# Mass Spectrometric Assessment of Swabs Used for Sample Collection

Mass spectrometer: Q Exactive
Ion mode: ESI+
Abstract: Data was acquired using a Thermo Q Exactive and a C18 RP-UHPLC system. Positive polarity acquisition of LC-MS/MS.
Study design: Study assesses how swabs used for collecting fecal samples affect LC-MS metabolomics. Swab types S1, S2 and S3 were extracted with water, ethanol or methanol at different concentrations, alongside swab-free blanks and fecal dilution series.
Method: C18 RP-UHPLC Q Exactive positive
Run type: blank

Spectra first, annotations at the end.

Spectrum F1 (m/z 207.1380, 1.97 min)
big peaks, > 50 % at m/z 207.1382 [C13H19O2+ (precursor)].
mid-size peaks, 10–50 % at m/z 119.0856 [C9H11+ (loss of C4H8O2)]	147.0806 [C10H11O+ (loss of C3H8O)]	149.0964 [C10H13O+ (loss of C3H6O)]	161.0960 [C11H13O+ (loss of C2H6O)]	189.1275 [C13H17O+ (loss of H2O)].
small peaks, ≤ 10 % at m/z 56.9653	71.0494 [C4H7O+ (loss of C9H12O)]	81.0702 [C6H9+ (loss of C7H10O2)]	93.0699 [C7H9+ (loss of C6H10O2)]	95.0492 [C6H7O+ (loss of C7H12O)]	99.0440 [C5H7O2+ (loss of C8H12)]	105.0702 [C8H9+ (loss of C5H10O2)]	107.0857 [C8H11+ (loss of C5H8O2)]	109.0653 [C7H9O+ (loss of C6H10O)]	121.0650 [C8H9O+ (loss of C5H10O)]	123.0442 [C7H7O2+ (loss of C6H12)]	123.0810 [C8H11O+ (loss of C5H8O)]	133.1010 [C10H13+ (loss of C3H6O2)]	135.0807 [C9H11O+ (loss of C4H8O)]	137.0598 [C8H9O2+ (loss of C5H10)]	137.0962 [C9H13O+ (loss of C4H6O)]	147.1170 [C11H15+ (loss of C2H4O2)]	149.0600 [C9H9O2+ (loss of C4H10)]	161.1327 [C12H17+ (loss of CH2O2)]	165.0912 [C10H13O2+ (loss of C3H6)]	165.1276 [C11H17O+ (loss of C2H2O)]	189.0910.
Spectrum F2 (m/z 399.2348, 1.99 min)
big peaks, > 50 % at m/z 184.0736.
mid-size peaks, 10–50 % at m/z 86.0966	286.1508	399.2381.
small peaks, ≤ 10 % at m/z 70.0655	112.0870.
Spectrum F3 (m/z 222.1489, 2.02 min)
big peaks, > 50 % at m/z 87.0442 [C4H7O2+ (loss of C9H13N)]	136.1123 [C9H14N+ (loss of C4H6O2)]	222.1492 [C13H20NO2+ (precursor)].
small peaks, ≤ 10 % at m/z 206.0577.
Spectrum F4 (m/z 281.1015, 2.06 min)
big peaks, > 50 % at m/z 221.0811 [C12H13O4+ (loss of C2H4O2)]	263.0914 [C14H15O5+ (loss of H2O)].
mid-size peaks, 10–50 % at m/z 55.0184 [C3H3O+]	81.0337 [C5H5O+]	191.0701 [C11H11O3+ (loss of C3H6O3)]	192.0782 [C11H12O3+•]	206.0575 [C11H10O4+•]	220.0731 [C12H12O4+•]	223.0955	235.0964 [C13H15O4+ (loss of CH2O2)]	281.1014 [C14H17O6+ (precursor)].
small peaks, ≤ 10 % at m/z 176.0835	181.0858 [C10H13O3+ (loss of C4H4O3)]	191.0338 [C10H7O4+ (loss of C4H10O2)]	193.0860 [C11H13O3+ (loss of C3H4O3)]	195.1012 [C11H15O3+ (loss of C3H2O3)]	197.0811 [C10H13O4+ (loss of C4H4O2)]	204.0782	205.0497 [C11H9O4+ (loss of C3H8O2)]	207.0647 [C11H11O4+ (loss of C3H6O2)]	207.1013 [C12H15O3+ (loss of C2H2O3)]	219.0655 [C12H11O4+ (loss of C2H6O2)]	223.0616	232.0733	248.0679	250.0838	251.0916 [C13H15O5+ (loss of CH2O)]	264.0947.
Spectrum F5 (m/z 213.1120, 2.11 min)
big peaks, > 50 % at m/z 167.0705 [C9H11O3+ (loss of C2H6O)].
mid-size peaks, 10–50 % at m/z 107.0492 [C7H7O+ (loss of C4H10O3)]	135.0805 [C9H11O+ (loss of C2H6O3)]	163.0755 [C10H11O2+ (loss of CH6O2)]	195.1018 [C11H15O3+ (loss of H2O)].
small peaks, ≤ 10 % at m/z 168.0738	213.1118 [C11H17O4+ (precursor)].
Spectrum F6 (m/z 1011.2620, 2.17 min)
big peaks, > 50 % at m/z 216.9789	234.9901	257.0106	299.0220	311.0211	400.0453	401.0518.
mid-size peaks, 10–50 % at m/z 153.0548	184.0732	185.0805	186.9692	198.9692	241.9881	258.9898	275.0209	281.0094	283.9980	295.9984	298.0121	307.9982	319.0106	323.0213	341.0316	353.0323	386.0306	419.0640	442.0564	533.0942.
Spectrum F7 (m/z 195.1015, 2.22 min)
big peaks, > 50 % at m/z 107.0492 [C7H7O+ (loss of C4H8O2)]	163.0754 [C10H11O2+ (loss of CH4O)]	167.0704 [C9H11O3+ (loss of C2H4)]	195.1018 [C11H15O3+ (precursor)].
mid-size peaks, 10–50 % at m/z 135.0804 [C9H11O+ (loss of C2H4O2)]	179.0339	180.0781 [C10H12O3+•].
small peaks, ≤ 10 % at m/z 79.0544 [C6H7+ (loss of C5H8O3)]	95.0491 [C6H7O+ (loss of C5H8O2)]	103.0542 [C8H7+ (loss of C3H8O3)]	105.0699 [C8H9+ (loss of C3H6O3)]	115.0543 [C9H7+ (loss of C2H8O3)]	135.0441 [C8H7O2+ (loss of C3H8O)]	154.0624	180.0374.
Spectrum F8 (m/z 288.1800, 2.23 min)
big peaks, > 50 % at m/z 242.1753 [C13H24NO3+ (loss of CH2O2)].
mid-size peaks, 10–50 % at m/z 224.1647 [C13H22NO2+ (loss of CH2O2 + H2O)]	288.1806 [C14H26NO5+ (precursor)].
small peaks, ≤ 10 % at m/z 72.0812 [C4H10N+]	206.1543 [C13H20NO+ (loss of CH6O4)]	243.1786.
Spectrum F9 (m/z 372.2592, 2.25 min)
big peaks, > 50 % at m/z 89.0598 [C4H9O2+]	133.0861 [C6H13O3+].
mid-size peaks, 10–50 % at m/z 177.1124 [C8H17O4+ (loss of C8H21NO4)]	327.2015 [C14H31O8+ (loss of C2H7N)].
small peaks, ≤ 10 % at m/z 239.1495 [C10H23O6+ (loss of C6H15NO2)]	283.1748 [C12H27O7+ (loss of C4H11NO)]	328.2049	372.2623 [C16H38NO8+ (precursor)].
Spectrum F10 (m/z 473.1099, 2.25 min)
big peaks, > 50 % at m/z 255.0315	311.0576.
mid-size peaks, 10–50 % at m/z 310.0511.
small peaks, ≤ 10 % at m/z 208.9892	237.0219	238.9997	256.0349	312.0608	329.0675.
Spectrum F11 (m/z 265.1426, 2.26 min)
big peaks, > 50 % at m/z 265.1426 [C15H21O4+ (precursor)].
mid-size peaks, 10–50 % at m/z 99.0440 [C5H7O2+ (loss of C10H14O2)]	123.0807 [C8H11O+ (loss of C7H10O3)]	189.0909 [C12H13O2+ (loss of C3H8O2)]	195.0655 [C10H11O4+ (loss of C5H10)]	205.1226 [C13H17O2+ (loss of C2H4O2)]	207.1020 [C12H15O3+ (loss of C3H6O)]	247.1334 [C15H19O3+ (loss of H2O)].
small peaks, ≤ 10 % at m/z 71.0495 [C4H7O+ (loss of C11H14O3)]	93.0699 [C7H9+ (loss of C8H12O4)]	95.0493 [C6H7O+ (loss of C9H14O3)]	97.0649 [C6H9O+ (loss of C9H12O3)]	105.0702 [C8H9+ (loss of C7H12O4)]	107.0856 [C8H11+ (loss of C7H10O4)]	109.0651 [C7H9O+ (loss of C8H12O3)]	119.0856 [C9H11+ (loss of C6H10O4)]	121.0650 [C8H9O+ (loss of C7H12O3)]	135.0805 [C9H11O+ (loss of C6H10O3)]	139.0759 [C8H11O2+ (loss of C7H10O2)]	147.0804 [C10H11O+ (loss of C5H10O3)]	149.0964 [C10H13O+ (loss of C5H8O3)]	159.0806 [C11H11O+ (loss of C4H10O3)]	159.1172 [C12H15+ (loss of C3H6O4)]	161.0961 [C11H13O+ (loss of C4H8O3)]	187.1121 [C13H15O+ (loss of C2H6O3)]	201.1274 [C14H17O+ (loss of CH2O2 + H2O)]	223.0754	229.1225 [C15H17O2+ (loss of 2 H2O)].
Spectrum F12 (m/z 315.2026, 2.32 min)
big peaks, > 50 % at m/z 141.0911 [C8H13O2+ (loss of C6H14N4O2)]	315.2029 [C14H27N4O4+ (precursor)].
mid-size peaks, 10–50 % at m/z 70.0655 [C4H8N+]	112.0870 [C5H10N3+]	116.0706 [C5H10NO2+ (loss of C9H17N3O2)]	158.0926 [C6H12N3O2+ (loss of C8H15NO2)]	175.1191 [C6H15N4O2+ (loss of C8H12O2)].
small peaks, ≤ 10 % at m/z 60.0561	81.0700	85.0288	95.0855	99.0441	114.1025 [C5H12N3+]	115.0867 [C5H11N2O+]	123.0803 [C8H11O+ (loss of C6H16N4O3)]	130.0975 [C5H12N3O+ (loss of C9H15NO3)]	140.1071	237.1602 [C13H21N2O2+ (loss of CH6N2O2)]	255.1702 [C13H23N2O3+ (loss of CH4N2O)]	256.1541 [C13H22NO4+ (loss of CH5N3)]	280.1649	297.1908	298.1758 [C14H24N3O4+ (loss of NH3)].

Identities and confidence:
F1 (207.1380): C13H19O2+; most likely C13H18O2 as [M+H]+. No structure assigned. Estimated probability 0.79.
Candidates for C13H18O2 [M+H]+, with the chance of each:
- 4-Oxo-b-ionone, CC(=O)C=CC1=C(C)C(=O)CCC1(C)C, p=0.07
- CC1=CCC2(O1)C(C)=CC(=O)CC2(C)C, p=0.06
- 3,5,5-trimethyl-4-[(E)-3-oxobut-1-enyl]cyclohex-3-en-1-one, CC(=O)C=CC1=C(C)CC(=O)CC1(C)C, p=0.05
- not listed, p=0.82
F2 (399.2348): No confident match or formula.
F3 (222.1489): Composition C13H20NO2+; not identified further. Estimated probability 1.00.
F4 (281.1015): Composition C14H17O6+; not identified further. Estimated probability 0.99.
F5 (213.1120): Composition C11H17O4+; not identified further. Likely class: Phenols.
F6 (1011.2620): No confident match or formula.
F7 (195.1015): Composition C11H15O3+; not identified further. Estimated probability 1.00.
F8 (288.1800): C14H26NO5+; most likely C14H25NO5 as [M+H]+. No structure assigned. Estimated probability 0.98.
F9 (372.2592): C16H38NO8+; most likely C16H34O8 as [M+NH4]+. No structure assigned. Likely class: Organooxygen compounds. Estimated probability 0.95.
Candidates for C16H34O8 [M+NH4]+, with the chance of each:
- CCOCCOCCOCCOCCOCCOCCOCCO, p=0.20
- not listed, p=0.80
F10 (473.1099): No annotation.
F11 (265.1426): Composition C15H21O4+; not identified further.
F12 (315.2026): Level 3: related to the [M+H]+ ion of a known compound, CCCC=CC(=O)NC(CCCNC(=N)N)C(=O)O, with +C2H4O (+44.0262 Da). So [M+H]+ of C14H26N4O4. The link is tentative.
